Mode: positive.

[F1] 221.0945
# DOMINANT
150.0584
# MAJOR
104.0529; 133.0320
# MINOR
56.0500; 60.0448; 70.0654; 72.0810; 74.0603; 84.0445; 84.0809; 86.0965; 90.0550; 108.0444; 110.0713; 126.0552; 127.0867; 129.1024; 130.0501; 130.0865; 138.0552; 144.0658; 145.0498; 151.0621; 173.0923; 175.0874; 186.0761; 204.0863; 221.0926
Ion C8H17N2O3S+, likely [M+H]+ of C8H16N2O3S; structure open. Class: Carboxylic acids and derivatives. (p = 1.00). tR 0.5 min.
Candidates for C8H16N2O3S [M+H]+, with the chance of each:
Alanyl-methionine, CSCCC(NC(=O)C(C)N)C(=O)O 0.30
none of these 0.70
Peaks:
56.0500 = C3H6N+
60.0448 = C2H6NO+
70.0654 = C4H8N+
72.0810 = C4H10N+
74.0603 = C3H8NO+
84.0445 = C4H6NO+
84.0809 = C5H10N+
86.0965 = C5H12N+
90.0550 = C3H8NO2+
104.0529 = C4H10NS+
108.0444 = C6H6NO+
126.0552 = C6H8NO2+
127.0867 = C6H11N2O+
129.1024 = C6H13N2O+
130.0501 = C5H8NO3+
130.0865 = C6H12NO2+
133.0320 = C5H9O2S+
138.0552 = C7H8NO2+
144.0658 = C6H10NO3+
150.0584 = C5H12NO2S+
173.0923 = C7H13N2O3+

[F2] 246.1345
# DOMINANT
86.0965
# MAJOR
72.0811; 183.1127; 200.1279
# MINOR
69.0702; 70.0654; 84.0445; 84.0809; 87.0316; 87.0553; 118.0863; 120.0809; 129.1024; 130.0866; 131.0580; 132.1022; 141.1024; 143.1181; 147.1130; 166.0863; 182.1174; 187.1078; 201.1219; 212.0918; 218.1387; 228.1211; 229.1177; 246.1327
Ion formula probably C11H20NO5+. Class: Carboxylic acids and derivatives. (p = 0.83). tR 0.5 min.
Peaks:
69.0702 = C5H9+
70.0654 = C4H8N+
72.0811 = C4H10N+
84.0445 = C4H6NO+
84.0809 = C5H10N+
86.0965 = C5H12N+
118.0863 = C5H12NO2+
120.0809 = C8H10N+
130.0866 = C6H12NO2+
132.1022 = C6H14NO2+
166.0863 = C9H12NO2+
182.1174 = C10H16NO2+
200.1279 = C10H18NO3+
212.0918 = C10H14NO4+
218.1387 = C10H20NO4+
246.1327 = precursor

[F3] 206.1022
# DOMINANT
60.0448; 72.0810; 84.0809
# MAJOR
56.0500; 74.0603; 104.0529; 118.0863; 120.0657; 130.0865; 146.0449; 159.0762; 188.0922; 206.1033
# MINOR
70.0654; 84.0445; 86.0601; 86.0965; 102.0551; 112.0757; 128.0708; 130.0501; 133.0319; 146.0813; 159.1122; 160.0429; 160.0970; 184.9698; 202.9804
Ion C8H16NO5+, likely [M+H]+ of C8H15NO5; structure open. Class: Carboxylic acids and derivatives. (p = 0.95). tR 0.4 min.
Peaks:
56.0500 = C3H6N+
60.0448 = C2H6NO+
70.0654 = C4H8N+
72.0810 = C4H10N+
74.0603 = C3H8NO+
84.0445 = C4H6NO+
84.0809 = C5H10N+
86.0601 = C4H8NO+
86.0965 = C5H12N+
102.0551 = C4H8NO2+
112.0757 = C6H10NO+
118.0863 = C5H12NO2+
120.0657 = C4H10NO3+
128.0708 = C6H10NO2+
130.0501 = C5H8NO3+
130.0865 = C6H12NO2+
146.0449 = C5H8NO4+
146.0813 = C6H12NO3+
160.0970 = C7H14NO3+
188.0922 = C8H14NO4+
206.1033 = precursor

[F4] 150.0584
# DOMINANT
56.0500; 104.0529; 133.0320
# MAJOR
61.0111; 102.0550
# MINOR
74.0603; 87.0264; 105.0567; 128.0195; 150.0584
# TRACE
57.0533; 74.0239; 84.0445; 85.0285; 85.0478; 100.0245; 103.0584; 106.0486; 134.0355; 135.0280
Ion formula C5H12NO2S+; adduct and structure open. Class: Carboxylic acids and derivatives. (p = 0.92). tR 0.4 min.
Peaks:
56.0500 = C3H6N+
61.0111 = C2H5S+
74.0603 = C3H8NO+
84.0445 = C4H6NO+
87.0264 = C4H7S+
102.0550 = C4H8NO2+
104.0529 = C4H10NS+
133.0320 = C5H9O2S+
150.0584 = precursor

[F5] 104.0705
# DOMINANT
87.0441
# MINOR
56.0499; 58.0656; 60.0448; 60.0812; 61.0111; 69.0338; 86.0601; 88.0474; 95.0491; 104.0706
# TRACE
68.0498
C4H9NO2, [M+H]+: gamma-Aminobutyric acid or an isomer (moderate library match). NCCCC(=O)O Could also be 3-aminoisobutanoic acid (CC(CN)C(=O)O). Belongs to Organic acids and derivatives / Carboxylic acids and derivatives. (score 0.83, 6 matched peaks). tR 0.6 min.
Peaks:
60.0812 = C3H10N+
68.0498 = C4H6N+
69.0338 = C4H5O+
86.0601 = C4H8NO+
87.0441 = C4H7O2+
104.0706 = precursor

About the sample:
Sample origin: Mus musculus
MS platform: Q Exactive
Run details: material: feces; health: obstructive sleep apnea model; method: RPLC positive mode Q Exactive; genotype: Ldlr knockout; treatment: intermittent hypoxia and hypercapnia; time: age 10 weeks; medium: high-fat diet
Title: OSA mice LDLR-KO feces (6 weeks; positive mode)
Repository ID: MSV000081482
